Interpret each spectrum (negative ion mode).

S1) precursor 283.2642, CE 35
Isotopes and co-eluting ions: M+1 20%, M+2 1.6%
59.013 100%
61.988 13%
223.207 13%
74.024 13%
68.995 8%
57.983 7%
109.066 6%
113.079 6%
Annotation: Peaks explained: 223.207 C15H27O-, 109.066 C7H9O-, 59.013 C2H3O2-. Ion formula C18H35O2-; adduct and structure open. Confidence 1.00. tR 1.5 min.

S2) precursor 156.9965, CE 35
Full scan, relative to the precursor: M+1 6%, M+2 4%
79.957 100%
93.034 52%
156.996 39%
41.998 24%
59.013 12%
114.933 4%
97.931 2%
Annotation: Ion formula C6H5O3S-; adduct and structure open. Confidence 1.00. tR 1.5 min.

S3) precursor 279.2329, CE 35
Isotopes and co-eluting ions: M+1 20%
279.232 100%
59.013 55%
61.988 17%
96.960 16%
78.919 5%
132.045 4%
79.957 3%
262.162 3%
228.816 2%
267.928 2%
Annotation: Ion formula C18H31O2-; adduct and structure open. Confidence 0.95. tR 1.5 min.

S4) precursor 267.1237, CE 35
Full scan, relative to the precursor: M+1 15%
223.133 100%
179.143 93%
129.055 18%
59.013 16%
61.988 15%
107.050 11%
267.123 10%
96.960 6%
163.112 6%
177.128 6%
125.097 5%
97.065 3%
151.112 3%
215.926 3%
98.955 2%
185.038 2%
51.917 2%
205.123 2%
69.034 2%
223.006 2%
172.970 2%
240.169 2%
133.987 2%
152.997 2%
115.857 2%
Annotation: Fragments: 223.133 C13H19O3-, 179.143 C12H19O-. Ion formula C14H19O5-; adduct and structure open. Confidence 1.00. tR 1.5 min.

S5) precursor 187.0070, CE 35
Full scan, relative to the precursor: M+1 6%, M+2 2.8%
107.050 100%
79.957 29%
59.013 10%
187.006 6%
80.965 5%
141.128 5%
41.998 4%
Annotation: Main product ions: 107.050 C7H7O-, 80.965 HO3S-, 59.013 C2H3O2-. Ion C7H7O4S-, likely [M-H]- of C7H8O4S; structure open. Confidence 0.99. tR 1.5 min.
Candidates for C7H8O4S [M-H]-, with the chance of each: p-Cresol sulfate, Cc1ccc(OS(=O)(=O)O)cc1 47%; o-cresol sulfate, Cc1ccccc1OS(=O)(=O)O 5%; none of these 48%

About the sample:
Source: Homo sapiens
Instrument: Thermo Orbitrap Fusion Lumos Tribrid
Time: day 28 after CAR T infusion
Material: bone marrow serum
Method: HILIC negative
Treatment: CD19 CAR T cell therapy
Clinical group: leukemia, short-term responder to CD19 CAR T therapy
Sample: outcome: Short term responders
Dataset: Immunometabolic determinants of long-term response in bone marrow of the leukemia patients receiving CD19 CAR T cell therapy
